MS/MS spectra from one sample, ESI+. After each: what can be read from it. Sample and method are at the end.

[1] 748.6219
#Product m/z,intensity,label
184.0728,999,C5H15NO4P+
313.2733,19,
551.5355,22,
748.6222,72,C42H87NO7P+ precursor
Annotation: [M+H]+ of PC O-34:0, C42H86NO7P.

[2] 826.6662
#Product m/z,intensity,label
68.9240,28,
86.0065,28,
95.0168,26,
184.0729,999,C5H15NO4P+
215.9488,32,
266.0769,34,
298.8838,29,
546.5017,34,
788.4420,33,
807.9280,33,
826.6652,77,C48H93NO7P+ precursor
Annotation: Lipid: PC O-40:3 (C48H92NO7P, [M+H]+).

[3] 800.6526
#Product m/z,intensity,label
86.0964,13,
167.9420,11,
184.0728,999,C5H15NO4P+
264.2669,27,
277.8714,11,
292.0586,11,
318.2313,11,
525.6884,13,
738.8726,13,
800.6446,49,C46H91NO7P+ precursor
Annotation: [M+H]+ of PC O-38:2, C46H90NO7P (rule-based lipid annotation). Sum composition; the individual chains are not resolved.

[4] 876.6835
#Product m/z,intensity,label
184.0728,999,C5H15NO4P+
213.0964,72,
216.0923,81,
438.2196,85,
607.7323,79,
Annotation: [M+H]+ of PC O-44:6, C52H94NO7P (rule-based lipid annotation). Sum composition; the individual chains are not resolved.

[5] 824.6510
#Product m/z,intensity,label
128.0682,80,
135.9283,71,
184.0728,999,C5H15NO4P+
195.8860,78,
198.7987,87,
220.8665,72,
373.0347,81,
390.6804,98,
458.3854,81,
655.5205,85,
686.3643,105,
789.1384,88,
824.6431,103,C48H91NO7P+ precursor
Annotation: ether phosphatidylcholine; PC O-40:4; C48H90NO7P; [M+H]+.

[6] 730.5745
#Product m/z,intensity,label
81.0698,67,C6H9+
124.9639,43,CH2O5P+
142.9477,85,
221.2813,51,
240.9234,174,
290.0488,49,
338.9045,72,
339.2878,999,C21H39O3+
392.2910,270,C20H43NO4P+
406.2907,51,
406.8041,50,
433.4409,71,C30H57O+
446.4507,262,
Annotation: Composition C41H81NO7P+; not identified further. Class: Glycerophospholipids.

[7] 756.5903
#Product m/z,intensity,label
95.0849,155,C7H11+
105.0697,135,C8H9+
162.8603,139,
337.2696,348,
364.2610,186,
365.3062,712,C26H39N+•
393.3354,999,C25H45O3+
Annotation: Composition C43H83NO7P+; not identified further. Class: Glycerophospholipids.

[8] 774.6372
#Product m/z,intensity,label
78.9567,11,
184.0486,16,
184.0728,999,C5H15NO4P+
223.1324,12,
330.0226,14,
382.8646,18,
466.8421,13,
654.8954,16,
774.6406,73,C44H89NO7P+ precursor
Annotation: [M+H]+ of PC O-36:1, C44H88NO7P (rule-based lipid annotation).

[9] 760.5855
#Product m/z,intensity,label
70.0618,48,
143.8981,60,
184.0727,999,C5H15NO4P+
263.3218,65,
266.9619,78,
341.3259,68,
Annotation: Fragments are those of a phosphatidylcholine. Mass fits PC 34:1, C42H82NO8P, as [M+H]+. Sum composition; the individual chains are not resolved.

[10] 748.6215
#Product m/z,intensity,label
74.9955,16,
86.0964,18,
121.9466,17,
174.0681,19,
180.0230,17,
184.0729,999,C5H15NO4P+
284.7345,16,
316.7426,16,
472.7410,16,
487.7742,19,
748.6161,68,C42H87NO7P+ precursor
Annotation: Lipid: PC O-34:0 (C42H86NO7P, [M+H]+).

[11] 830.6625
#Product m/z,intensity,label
124.0834,70,
170.7870,67,
184.0729,999,C5H15NO4P+
217.1138,79,
266.2808,82,
294.7966,78,
324.3705,69,
398.6754,80,
524.4911,90,
581.7837,103,
Annotation: phosphatidylcholine; PC 39:1; C47H92NO8P; [M+H]+. Sum composition; the individual chains are not resolved.

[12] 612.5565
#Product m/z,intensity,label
57.0699,67,C4H9+
70.0850,49,
71.0857,60,C5H11+
83.0849,57,C6H11+
87.9433,47,
95.0849,53,C7H11+
141.9047,49,
180.7837,69,
271.7956,68,
311.2565,175,C19H35O3+
313.2720,985,C19H37O3+
337.7943,57,
339.2884,955,C21H39O3+
341.3029,137,C21H41O3+
394.0815,79,
447.2564,68,
459.9917,58,
577.5164,999,C37H69O4+ loss of H2O + NH3
Annotation: Lipid: DG 16:0_18:1 (C37H70O5, [M+NH4]+). Chain lengths come from the fragments; sn-positions and double-bond positions are open.

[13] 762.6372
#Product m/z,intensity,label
76.9588,25,
114.8939,25,
172.1544,24,
184.0727,999,C5H15NO4P+
215.0389,25,
278.1407,28,
363.4507,28,
399.2462,26,
441.5121,32,
691.3828,35,
762.6342,86,C43H89NO7P+ precursor
Annotation: ether phosphatidylcholine; PC O-35:0; C43H88NO7P; [M+H]+. Only the total of carbons and double bonds is known.

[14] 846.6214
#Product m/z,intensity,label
58.8879,63,
70.9818,64,
131.1307,68,
184.0727,105,
254.2447,98,
318.2383,82,
647.9493,88,
661.6118,999,C43H81O4+
840.3093,92,
Annotation: Fragments are those of a phosphatidylserine. Mass fits PS 40:1, C46H88NO10P, as [M+H]+.

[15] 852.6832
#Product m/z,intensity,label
161.2006,96,
179.9712,98,
184.0727,999,C5H15NO4P+
394.3737,97,
417.6852,110,
433.9448,136,
451.2369,111,
532.1147,109,
Annotation: Level 3: PC O-42:4 | C50H94NO7P | [M+H]+. Only the total of carbons and double bonds is known.

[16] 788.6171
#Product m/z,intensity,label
86.0963,13,
184.0728,999,C5H15NO4P+
185.0761,11,
393.8914,11,
471.6866,12,
542.3321,11,
629.6326,11,
756.3785,10,
Annotation: Lipid: PC 36:1 (C44H86NO8P, [M+H]+).

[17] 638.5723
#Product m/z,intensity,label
183.1799,66,
204.2055,74,
222.2566,78,
265.2538,86,
275.9477,71,
313.2747,148,C22H35N+•
337.2729,302,C21H37O3+
339.2881,999,C21H39O3+
341.3033,264,C21H41O3+
440.1532,94,
527.6633,79,
603.5316,702,C39H71O4+ loss of H2O + NH3
Annotation: Head-group and chain ions give diacylglycerol: DG 18:1_18:1, C39H72O5, [M+NH4]+. Chain lengths come from the fragments; sn-positions and double-bond positions are open.

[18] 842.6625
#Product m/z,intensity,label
73.9021,30,
74.9043,28,
137.0658,29,
184.0727,999,C5H15NO4P+
200.8408,30,
216.0271,29,
332.1540,28,
406.7987,38,
448.0911,36,
500.7260,33,
733.5931,31,
842.6581,70,C48H93NO8P+ precursor
Annotation: [M+H]+ of PC 40:2, C48H92NO8P (rule-based lipid annotation).

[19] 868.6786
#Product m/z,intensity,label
184.0728,999,C5H15NO4P+
217.9697,80,
243.2903,67,
276.8586,83,
455.8651,95,
604.2978,94,
622.3990,78,
782.3516,88,
Annotation: Fragments are those of a phosphatidylcholine. Mass fits PC 42:3, C50H94NO8P, as [M+H]+.

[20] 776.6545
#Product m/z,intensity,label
120.9269,28,
184.0728,999,C5H15NO4P+
247.1436,32,
342.8846,31,
419.3268,32,
433.7862,36,
517.9537,36,
542.2842,34,
619.1976,42,
635.5821,108,
776.6429,68,C44H91NO7P+ precursor
Annotation: [M+H]+ of PC O-36:0, C44H90NO7P (rule-based lipid annotation). Sum composition; the individual chains are not resolved.

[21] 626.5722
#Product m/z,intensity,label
93.9402,160,
97.1011,150,C7H13+
103.1332,151,
125.8387,178,
147.8659,172,
161.0620,171,
293.7527,188,
325.7568,223,
327.2873,999,C20H39O3+
339.2880,611,C21H39O3+
591.5309,691,C38H71O4+ loss of H2O + NH3
Annotation: Level 3: DG 17:0_18:1 | C38H72O5 | [M+NH4]+. Chain lengths come from the fragments; sn-positions and double-bond positions are open.

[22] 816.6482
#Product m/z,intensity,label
86.0963,11,
184.0728,999,C5H15NO4P+
185.0763,109,
Annotation: Likely formula C46H90NO8P ([M+H]+, ion C46H91NO8P+). Class: Glycerophospholipids.

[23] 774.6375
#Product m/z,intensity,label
57.0699,37,
81.0696,45,C6H9+
119.9984,42,
184.0729,830,C5H15NO4P+
239.1518,57,
382.8652,242,
539.4213,56,
633.5793,999,C41H77O4+
Annotation: Level 3: PC O-36:1 | C44H88NO7P | [M+H]+. Only the total of carbons and double bonds is known.

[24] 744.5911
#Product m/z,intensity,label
128.9190,172,
175.1246,145,
184.0715,178,C9H12O4+•
339.2879,999,C21H39O3+
353.3031,288,C22H41O3+
406.3063,217,C21H45NO4P+
Annotation: Likely formula C42H82NO7P ([M+H]+, ion C42H83NO7P+). Class: Glycerophospholipids.

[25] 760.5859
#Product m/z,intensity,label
80.0261,53,
184.0727,999,C5H15NO4P+
326.7777,70,
716.0834,77,
Annotation: Likely formula C42H82NO8P ([M+H]+, ion C42H83NO8P+). Class: Glycerophospholipids.

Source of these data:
Organism or sample type: Homo sapiens
Acquired on: Thermo Q Exactive Orbitrap
Extract: butanol-methanol 1:1
Strain: CWR22res
Material: prostate cancer cells
Genotype: empty vector control
This injection: condition: CWR22res_EV; chromatography: Reversed phase; Acquity CSH C18 (100 x 2.1mm, 1.7um)
Project: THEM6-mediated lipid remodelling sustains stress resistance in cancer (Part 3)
